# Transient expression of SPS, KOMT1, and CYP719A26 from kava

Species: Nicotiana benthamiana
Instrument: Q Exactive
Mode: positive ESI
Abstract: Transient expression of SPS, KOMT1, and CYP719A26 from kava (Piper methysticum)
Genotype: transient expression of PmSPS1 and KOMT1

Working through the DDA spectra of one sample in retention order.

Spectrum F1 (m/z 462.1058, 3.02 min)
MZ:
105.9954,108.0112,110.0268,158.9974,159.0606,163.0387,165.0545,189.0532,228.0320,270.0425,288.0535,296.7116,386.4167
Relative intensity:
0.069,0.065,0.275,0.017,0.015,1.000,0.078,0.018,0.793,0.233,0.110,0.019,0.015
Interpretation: Composition C18H24NO11S+; not identified further. (p = 0.96).
Peak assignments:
105.9954: C2H4NO2S+
108.0112: C2H6NO2S+
110.0268: C2H8NO2S+
163.0387: C9H7O3+
165.0545: C9H9O3+
228.0320: C9H10NO4S+
270.0425: C11H12NO5S+
288.0535: C11H14NO6S+

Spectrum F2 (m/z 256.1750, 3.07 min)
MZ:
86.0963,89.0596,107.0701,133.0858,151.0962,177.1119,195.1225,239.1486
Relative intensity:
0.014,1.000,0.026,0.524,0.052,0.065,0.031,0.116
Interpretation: [M+NH4]+ of C10H22O6: pentaethylene glycol, OCCOCCOCCOCCOCCO. Likely class: Organooxygen compounds. (p = 0.91).
Chance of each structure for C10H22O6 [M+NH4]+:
0.91 pentaethylene glycol, OCCOCCOCCOCCOCCO
0.09 other
Peak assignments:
89.0596: C4H9O2+ (piece *CCOCCO)
133.0858: C6H13O3+ (piece *CCOCCOCCO)
151.0962: C6H15O4+ (piece *OCCOCCOCCO)
177.1119: C8H17O4+ (piece *CCOCCOCCOCCO)
239.1486: C10H23O6+ (NH3 lost)

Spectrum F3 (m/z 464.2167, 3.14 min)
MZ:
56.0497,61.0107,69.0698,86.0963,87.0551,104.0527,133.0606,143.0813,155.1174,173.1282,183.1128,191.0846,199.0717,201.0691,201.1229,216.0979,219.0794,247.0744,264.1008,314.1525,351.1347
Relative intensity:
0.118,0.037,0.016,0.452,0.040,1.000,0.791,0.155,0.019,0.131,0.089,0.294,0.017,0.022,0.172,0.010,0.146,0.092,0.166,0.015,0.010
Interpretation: Likely formula C18H33N5O7S ([M+H]+, ion C18H34N5O7S+). Likely class: Polypeptides. (p = 1.00).
Chance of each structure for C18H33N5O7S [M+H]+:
0.13 CCC(C)C(N)C(=O)NC(CO)C(=O)NC(CCSC)C(=O)NC(CC(N)=O)C(=O)O (in silico)
0.87 other
Peak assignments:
56.0497: C3H6N+
86.0963: C5H12N+
104.0527: C4H10NS+
133.0606: C4H9N2O3+
143.0813: C6H11N2O2+
173.1282: C8H17N2O2+
183.1128: C9H15N2O2+
201.1229: C9H17N2O3+
264.1008: C9H18N3O4S+

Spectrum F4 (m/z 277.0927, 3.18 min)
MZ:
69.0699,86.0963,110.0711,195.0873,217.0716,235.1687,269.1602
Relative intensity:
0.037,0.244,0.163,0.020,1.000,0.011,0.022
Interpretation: Ion formula probably C12H13N4O4+. (p = 0.68).
Peak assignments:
110.0711: C5H8N3+
217.0716: C10H9N4O2+ (C2H4O2 lost)

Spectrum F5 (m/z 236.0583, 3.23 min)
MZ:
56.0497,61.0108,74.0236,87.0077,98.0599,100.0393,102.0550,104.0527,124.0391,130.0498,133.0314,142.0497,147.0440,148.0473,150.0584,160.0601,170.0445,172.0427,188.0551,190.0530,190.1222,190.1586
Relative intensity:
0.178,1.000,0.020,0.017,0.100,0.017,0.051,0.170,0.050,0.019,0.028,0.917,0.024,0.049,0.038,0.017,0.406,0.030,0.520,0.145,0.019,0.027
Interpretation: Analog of Methionine (CSCCC(N)C(=O)O); mass difference +86.0004, +C3H2O3. That gives C8H13NO5S ([M+H]+). The link is tentative.
Peak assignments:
56.0497: C3H6N+
61.0108: C2H5S+
74.0236: C2H4NO2+
102.0550: C4H8NO2+
104.0527: C4H10NS+
130.0498: C5H8NO3+
133.0314: C5H9O2S+
142.0497: C6H8NO3+ (C2H6O2S lost)
170.0445: C7H8NO4+ (CH6OS lost)
188.0551: C7H10NO5+ (CH4S lost)
190.0530: C7H12NO3S+ (CH2O2 lost)

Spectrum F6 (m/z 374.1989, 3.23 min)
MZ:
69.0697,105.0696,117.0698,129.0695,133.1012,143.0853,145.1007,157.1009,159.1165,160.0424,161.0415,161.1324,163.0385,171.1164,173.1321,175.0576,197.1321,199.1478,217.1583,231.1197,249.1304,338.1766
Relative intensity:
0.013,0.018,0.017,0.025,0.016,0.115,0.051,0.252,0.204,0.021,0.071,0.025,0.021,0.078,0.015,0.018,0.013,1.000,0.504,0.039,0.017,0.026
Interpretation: Composition C18H32NO5S+; not identified further. Likely class: Carboxylic acids and derivatives. (p = 0.94).
Peak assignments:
143.0853: C11H11+
145.1007: C11H13+
157.1009: C12H13+
159.1165: C12H15+
161.0415: C10H9S+
171.1164: C13H15+
199.1478: C15H19+
217.1583: C15H21O+

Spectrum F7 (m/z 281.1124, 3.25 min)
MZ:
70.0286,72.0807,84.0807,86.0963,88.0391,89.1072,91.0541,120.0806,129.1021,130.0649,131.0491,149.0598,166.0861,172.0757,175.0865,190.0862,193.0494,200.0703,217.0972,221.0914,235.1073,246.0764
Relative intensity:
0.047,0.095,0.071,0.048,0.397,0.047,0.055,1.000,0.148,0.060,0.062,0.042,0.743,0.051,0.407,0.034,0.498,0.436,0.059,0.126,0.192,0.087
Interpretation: [M+H]+ of Asp-Phe (C13H16N2O5); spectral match. NC(CC(=O)O)C(O)=NC(Cc1ccccc1)C(=O)O. Class: Carboxylic acids and derivatives.
Peak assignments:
70.0286: C3H4NO+
88.0391: C3H6NO2+
91.0541: C7H7+ benzyl/tropylium
120.0806: C8H10N+ phenylalanine immonium
130.0649: C9H8N+
131.0491: C9H7O+
149.0598: C9H9O2+ (piece *C(Cc1ccccc1)C(=O)O)
166.0861: C9H12NO2+
172.0757: C11H10NO+
175.0865: C10H11N2O+
190.0862: C11H12NO2+ (C2H5NO3 lost)
200.0703: C12H10NO2+ (CH7NO3 lost)
217.0972: C12H13N2O2+ (CH2O2 + H2O lost)
221.0914: C11H13N2O3+ (piece *C(N)C(O)=NC(Cc1ccccc1)C(=O)O)
235.1073: C12H15N2O3+ (CH2O2 lost)
246.0764: C13H12NO4+ (H2O + NH3 lost)

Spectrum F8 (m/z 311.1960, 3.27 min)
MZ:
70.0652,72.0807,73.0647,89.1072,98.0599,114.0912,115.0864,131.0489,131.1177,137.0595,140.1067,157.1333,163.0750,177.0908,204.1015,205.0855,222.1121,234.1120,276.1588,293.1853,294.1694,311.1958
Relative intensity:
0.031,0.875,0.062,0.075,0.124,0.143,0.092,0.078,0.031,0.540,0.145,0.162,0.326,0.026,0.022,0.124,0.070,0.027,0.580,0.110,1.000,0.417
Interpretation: Likely formula C16H26N2O4 ([M+H]+, ion C16H27N2O4+). Likely class: Phenols. (p = 1.00).
Chance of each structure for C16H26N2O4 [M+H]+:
0.19 COc1cc(CCC(O)CC(=O)NCCCCN)ccc1O (in silico)
0.81 other
Peak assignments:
72.0807: C4H10N+
73.0647: C4H9O+
89.1072: C4H13N2+
98.0599: C5H8NO+
114.0912: C6H12NO+
115.0864: C5H11N2O+
131.0489: C9H7O+
137.0595: C8H9O2+
140.1067: C8H14NO+
157.1333: C8H17N2O+
163.0750: C10H11O2+
222.1121: C12H16NO3+ (C4H11NO lost)
276.1588: C16H22NO3+ (H2O + NH3 lost)
293.1853: C16H25N2O3+ (H2O lost)
294.1694: C16H24NO4+ (NH3 lost)
311.1958: C16H27N2O4+ (precursor)

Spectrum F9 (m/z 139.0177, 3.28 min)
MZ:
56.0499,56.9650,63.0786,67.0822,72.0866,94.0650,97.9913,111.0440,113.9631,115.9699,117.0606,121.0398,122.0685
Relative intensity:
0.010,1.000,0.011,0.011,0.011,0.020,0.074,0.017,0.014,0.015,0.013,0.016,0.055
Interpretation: No confident match or formula.

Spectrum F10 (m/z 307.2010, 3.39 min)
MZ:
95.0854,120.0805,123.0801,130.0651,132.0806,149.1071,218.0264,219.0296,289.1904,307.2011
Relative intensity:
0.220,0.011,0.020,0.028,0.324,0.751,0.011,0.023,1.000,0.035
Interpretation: Likely formula C17H26N2O3 ([M+H]+, ion C17H27N2O3+). Likely class: Pyridines and derivatives. (p = 0.96).
Chance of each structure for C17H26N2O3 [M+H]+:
0.07 CC(O)C(O)CCCCC(=O)N1CCCC1c1cccnc1 (in silico)
0.03 O=C(CCCCCC(O)CO)N1CCCC1c1cccnc1 (in silico)
0.90 other
Peak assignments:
95.0854: C7H11+
132.0806: C9H10N+
149.1071: C9H13N2+
289.1904: C17H25N2O2+ (H2O lost)
307.2011: C17H27N2O3+ (precursor)

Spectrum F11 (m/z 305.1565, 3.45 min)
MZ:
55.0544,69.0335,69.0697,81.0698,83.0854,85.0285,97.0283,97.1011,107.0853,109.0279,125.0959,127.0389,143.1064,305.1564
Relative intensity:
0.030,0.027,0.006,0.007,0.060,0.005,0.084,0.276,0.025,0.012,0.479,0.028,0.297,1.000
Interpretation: Likely formula C12H26O7 ([M+Na]+, ion C12H26NaO7+). This ion alone may not settle the call. (p = 0.93).
Peak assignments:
55.0544: C4H7+
69.0335: C4H5O+
83.0854: C6H11+
97.0283: C5H5O2+
97.1011: C7H13+
107.0853: C8H11+
125.0959: C8H13O+
127.0389: C6H7O3+
143.1064: C8H15O2+
305.1564: C12H26NaO7+ (precursor)

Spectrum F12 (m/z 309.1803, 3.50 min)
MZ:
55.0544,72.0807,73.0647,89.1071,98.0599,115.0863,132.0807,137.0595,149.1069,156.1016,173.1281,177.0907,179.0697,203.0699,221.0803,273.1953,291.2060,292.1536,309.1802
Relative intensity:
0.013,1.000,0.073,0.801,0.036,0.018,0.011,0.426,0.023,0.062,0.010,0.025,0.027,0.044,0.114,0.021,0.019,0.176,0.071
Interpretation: Likely formula C16H24N2O4 ([M+H]+, ion C16H25N2O4+). Likely class: Phenols. (p = 0.99).
Chance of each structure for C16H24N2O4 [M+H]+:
0.19 COc1cc(CCC(=O)CC(=O)NCCCCN)ccc1O (in silico)
0.81 other
Peak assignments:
72.0807: C4H10N+
73.0647: C4H9O+
89.1071: C4H13N2+
137.0595: C8H9O2+
156.1016: C8H14NO2+
221.0803: C12H13O4+ (C4H12N2 lost)
292.1536: C16H22NO4+ (NH3 lost)
309.1802: C16H25N2O4+ (precursor)

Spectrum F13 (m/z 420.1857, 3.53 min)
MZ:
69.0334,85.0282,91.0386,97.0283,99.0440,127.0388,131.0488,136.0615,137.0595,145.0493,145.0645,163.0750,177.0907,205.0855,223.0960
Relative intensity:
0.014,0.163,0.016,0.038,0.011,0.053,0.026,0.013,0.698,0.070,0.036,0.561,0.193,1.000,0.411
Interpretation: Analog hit: Benzenepentanoic acid, beta-(hexopyranosyloxy)- | O=C(O)CC(CCc1ccccc1)OC1OC(CO)C(O)C(O)C1O | [M+NH4]+ | delta +46.0055 | +CH2O2. Ion C18H30NO10+, neutral C18H26O10. The link is tentative.
Peak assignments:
85.0282: C4H5O2+
97.0283: C5H5O2+
137.0595: C8H9O2+
145.0493: C6H9O4+
163.0750: C10H11O2+
177.0907: C11H13O2+
205.0855: C12H13O3+
223.0960: C12H15O4+

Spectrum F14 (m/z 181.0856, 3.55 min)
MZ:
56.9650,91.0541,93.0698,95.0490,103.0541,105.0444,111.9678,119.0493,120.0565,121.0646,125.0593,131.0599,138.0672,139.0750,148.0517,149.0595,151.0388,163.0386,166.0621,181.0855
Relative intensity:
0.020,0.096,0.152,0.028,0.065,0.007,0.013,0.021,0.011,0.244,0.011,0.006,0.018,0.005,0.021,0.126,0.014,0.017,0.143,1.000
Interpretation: Composition C10H13O3+; not identified further. (p = 1.00).
Chance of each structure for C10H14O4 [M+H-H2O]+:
0.18 1-(4-hydroxy-3,5-dimethoxyphenyl)ethanol, COc1cc(C(C)O)cc(OC)c1O
0.04 4-(2-hydroxyethyl)-2,6-dimethoxyphenol, COc1cc(CCO)cc(OC)c1O
0.78 other
Peak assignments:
91.0541: C7H7+ (C3H6O3 lost)
93.0698: C7H9+ (C3H4O3 lost)
95.0490: C6H7O+ (C4H6O2 lost)
103.0541: C8H7+ (C2H6O3 lost)
119.0493: C8H7O+ (C2H6O2 lost)
121.0646: C8H9O+ (C2H4O2 lost)
125.0593: C7H9O2+ (C3H4O lost)
149.0595: C9H9O2+ (CH4O lost)
151.0388: C8H7O3+ (C2H6 lost)
166.0621: C9H10O3+•
181.0855: C10H13O3+ (precursor)

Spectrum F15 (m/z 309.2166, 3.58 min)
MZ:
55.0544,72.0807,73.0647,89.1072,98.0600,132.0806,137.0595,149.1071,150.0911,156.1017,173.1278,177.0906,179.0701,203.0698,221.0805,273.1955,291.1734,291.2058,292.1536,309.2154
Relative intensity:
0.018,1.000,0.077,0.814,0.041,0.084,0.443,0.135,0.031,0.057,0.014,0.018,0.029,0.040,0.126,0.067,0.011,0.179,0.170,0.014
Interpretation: Likely formula C17H28N2O3 ([M+H]+, ion C17H29N2O3+). (p = 0.71).
Peak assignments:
72.0807: C4H10N+
73.0647: C4H9O+
89.1072: C4H13N2+
98.0600: C5H8NO+
132.0806: C9H10N+
137.0595: C8H9O2+
149.1071: C9H13N2+
156.1017: C8H14NO2+
273.1955: C17H25N2O+ (2 H2O lost)
291.2058: C17H27N2O2+ (H2O lost)
309.2154: C17H29N2O3+ (precursor)

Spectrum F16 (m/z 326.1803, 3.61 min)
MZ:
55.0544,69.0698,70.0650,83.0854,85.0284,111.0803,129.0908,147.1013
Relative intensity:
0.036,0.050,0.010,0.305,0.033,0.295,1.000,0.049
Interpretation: Likely formula C13H24O8 ([M+NH4]+, ion C13H28NO8+). Likely class: Fatty Acyls. (p = 0.98).
Peak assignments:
69.0698: C5H9+
83.0854: C6H11+
111.0803: C7H11O+
129.0908: C7H13O2+
147.1013: C7H15O3+

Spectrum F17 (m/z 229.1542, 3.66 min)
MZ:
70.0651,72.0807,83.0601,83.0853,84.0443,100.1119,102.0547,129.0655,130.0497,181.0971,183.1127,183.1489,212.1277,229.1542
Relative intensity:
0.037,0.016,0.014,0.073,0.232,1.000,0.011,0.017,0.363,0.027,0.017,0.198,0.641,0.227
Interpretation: Likely formula C11H20N2O3 ([M+H]+, ion C11H21N2O3+). Likely class: Carboxylic acids and derivatives. (p = 0.99).
Chance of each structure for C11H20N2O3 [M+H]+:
0.49 2-amino-5-(cyclohexylamino)-5-oxopentanoic acid, NC(CCC(=O)NC1CCCCC1)C(=O)O
0.51 other
Peak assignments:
83.0853: C6H11+
84.0443: C4H6NO+
100.1119: C6H14N+
130.0497: C5H8NO3+ (C6H13N lost)
183.1489: C10H19N2O+ (CH2O2 lost)
212.1277: C11H18NO3+ (NH3 lost)
229.1542: C11H21N2O3+ (precursor)

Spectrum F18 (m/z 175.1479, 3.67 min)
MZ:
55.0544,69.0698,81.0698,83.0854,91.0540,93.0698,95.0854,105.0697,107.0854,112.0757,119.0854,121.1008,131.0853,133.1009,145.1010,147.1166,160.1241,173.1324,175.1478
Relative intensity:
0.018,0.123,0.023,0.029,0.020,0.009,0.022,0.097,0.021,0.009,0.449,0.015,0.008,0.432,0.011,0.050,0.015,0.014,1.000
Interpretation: Composition C13H19+; not identified further. (p = 1.00).
Chance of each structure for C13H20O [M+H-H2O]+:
0.12 2,5,5-trimethyl-1,3,6,7-tetrahydronaphthalen-2-ol, CC1(O)CC=C2C(=CCCC2(C)C)C1
0.03 CC1=CC2=CC(O)CC(C)(C)C2CC1 (in silico)
0.85 other
Peak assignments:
69.0698: C5H9+
81.0698: C6H9+ (C7H10 lost)
83.0854: C6H11+ (C7H8 lost)
91.0540: C7H7+ (C6H12 lost)
95.0854: C7H11+ (C6H8 lost)
105.0697: C8H9+ (C5H10 lost)
107.0854: C8H11+ (C5H8 lost)
119.0854: C9H11+ (C4H8 lost)
133.1009: C10H13+ (C3H6 lost)
147.1166: C11H15+ (C2H4 lost)
175.1478: C13H19+ (precursor)

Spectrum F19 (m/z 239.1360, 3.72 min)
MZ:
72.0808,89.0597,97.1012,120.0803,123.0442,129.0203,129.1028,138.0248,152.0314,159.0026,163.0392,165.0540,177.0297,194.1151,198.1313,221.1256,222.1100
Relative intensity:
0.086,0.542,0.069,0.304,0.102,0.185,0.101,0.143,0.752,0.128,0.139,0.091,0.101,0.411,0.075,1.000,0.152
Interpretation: Likely formula C10H20N2O3 ([M+Na]+, ion C10H20N2NaO3+). Likely class: Carboxylic acids and derivatives. (p = 0.97).
Peak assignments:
72.0808: C4H10N+
89.0597: C4H9O2+
97.1012: C7H13+
120.0803: C8H10N+
123.0442: C7H7O2+
129.1028: C6H13N2O+
152.0314: C5H7NNaO3+ (C5H13N lost)
194.1151: C9H17NNaO2+ (CH3NO lost)
221.1256: C10H18N2NaO2+ (H2O lost)
222.1100: C10H17NNaO3+ (NH3 lost)

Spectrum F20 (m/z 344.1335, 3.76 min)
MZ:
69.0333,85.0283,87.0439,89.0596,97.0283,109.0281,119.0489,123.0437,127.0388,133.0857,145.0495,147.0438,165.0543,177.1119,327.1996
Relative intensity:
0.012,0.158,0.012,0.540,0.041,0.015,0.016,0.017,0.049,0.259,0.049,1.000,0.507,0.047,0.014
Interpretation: Likely formula C15H18O8 ([M+NH4]+, ion C15H22NO8+). Likely class: Organooxygen compounds. (p = 0.96).
Chance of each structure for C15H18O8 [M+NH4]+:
0.30 O=C(O)C=Cc1ccc(OC2OC(CO)C(O)C(O)C2O)cc1
0.08 Coumaroyl Hexoside, O=C(C=Cc1ccc(O)cc1)OC1OC(CO)C(O)C(O)C1O
0.05 O=C(O)C=Cc1ccccc1OC1OC(CO)C(O)C(O)C1O
0.57 other
Peak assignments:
85.0283: C4H5O2+
89.0596: C4H9O2+
97.0283: C5H5O2+
127.0388: C6H7O3+
133.0857: C6H13O3+
145.0495: C6H9O4+
147.0438: C9H7O2+
165.0543: C9H9O3+
177.1119: C8H17O4+

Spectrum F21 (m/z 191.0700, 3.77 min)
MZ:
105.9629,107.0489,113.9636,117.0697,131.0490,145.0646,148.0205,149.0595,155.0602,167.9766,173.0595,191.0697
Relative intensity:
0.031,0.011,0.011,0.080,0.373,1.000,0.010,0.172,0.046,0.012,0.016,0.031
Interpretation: Composition C11H11O3+; not identified further. (p = 1.00).
Peak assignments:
117.0697: C9H9+ (C2H2O3 lost)
131.0490: C9H7O+ (C2H4O2 lost)
145.0646: C10H9O+ (CH2O2 lost)
149.0595: C9H9O2+ (C2H2O lost)
191.0697: C11H11O3+ (precursor)

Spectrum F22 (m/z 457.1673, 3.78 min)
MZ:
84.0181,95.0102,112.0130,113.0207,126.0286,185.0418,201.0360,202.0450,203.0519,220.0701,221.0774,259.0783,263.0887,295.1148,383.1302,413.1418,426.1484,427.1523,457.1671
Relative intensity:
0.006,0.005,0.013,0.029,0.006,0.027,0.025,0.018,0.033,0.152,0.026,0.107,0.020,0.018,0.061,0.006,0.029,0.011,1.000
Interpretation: Likely formula C19H30O11 ([M+Na]+, ion C19H30NaO11+). (p = 1.00).
Peak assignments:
113.0207: C3H6NaO3+
185.0418: C6H10NaO5+
201.0360: C6H10NaO6+
203.0519: C6H12NaO6+
220.0701: C10H13NaO4+•
221.0774: C10H14NaO4+
259.0783: C9H16NaO7+
263.0887: C12H16NaO5+
295.1148: C13H20NaO6+
383.1302: C16H24NaO9+ (C3H6O2 lost)
426.1484: C18H27NaO10+•
457.1671: C19H30NaO11+ (precursor)

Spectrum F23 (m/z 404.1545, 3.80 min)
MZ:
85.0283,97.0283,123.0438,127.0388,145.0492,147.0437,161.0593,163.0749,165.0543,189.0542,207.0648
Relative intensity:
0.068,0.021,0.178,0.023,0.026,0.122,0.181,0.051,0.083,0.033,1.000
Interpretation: Likely formula C17H22O10 ([M+NH4]+, ion C17H26NO10+). (p = 0.99).
Peak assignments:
85.0283: C4H5O2+
123.0438: C7H7O2+
147.0437: C9H7O2+
161.0593: C10H9O2+
163.0749: C10H11O2+
165.0543: C9H9O3+
207.0648: C11H11O4+

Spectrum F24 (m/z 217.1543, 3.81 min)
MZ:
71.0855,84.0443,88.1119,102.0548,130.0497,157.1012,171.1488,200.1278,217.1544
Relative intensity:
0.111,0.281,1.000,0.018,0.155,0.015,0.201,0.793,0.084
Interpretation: Likely formula C10H20N2O3 ([M+H]+, ion C10H21N2O3+). Likely class: Carboxylic acids and derivatives. (p = 1.00).
Chance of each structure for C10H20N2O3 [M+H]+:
0.17 2-amino-5-oxo-5-(pentylamino)pentanoic acid, CCCCCNC(=O)CCC(N)C(=O)O
0.08 CC(C)CCNC(=O)CCC(N)C(=O)O (in silico)
0.05 2-amino-5-(2-methylbutylamino)-5-oxopentanoic acid, CCC(C)CNC(=O)CCC(N)C(=O)O (in silico)
0.70 other
Peak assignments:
71.0855: C5H11+
84.0443: C4H6NO+
88.1119: C5H14N+
130.0497: C5H8NO3+ (C5H13N lost)
171.1488: C9H19N2O+ (CH2O2 lost)
200.1278: C10H18NO3+ (NH3 lost)
217.1544: C10H21N2O3+ (precursor)

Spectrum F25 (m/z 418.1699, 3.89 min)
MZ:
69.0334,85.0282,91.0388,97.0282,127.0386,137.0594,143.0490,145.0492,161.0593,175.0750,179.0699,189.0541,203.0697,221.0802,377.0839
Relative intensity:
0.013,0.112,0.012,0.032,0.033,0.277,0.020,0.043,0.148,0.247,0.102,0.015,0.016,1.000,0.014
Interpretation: Likely formula C18H24O10 ([M+NH4]+, ion C18H28NO10+). (p = 0.99).
Peak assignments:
85.0282: C4H5O2+
137.0594: C8H9O2+
145.0492: C6H9O4+
161.0593: C10H9O2+
175.0750: C11H11O2+
179.0699: C10H11O3+
221.0802: C12H13O4+
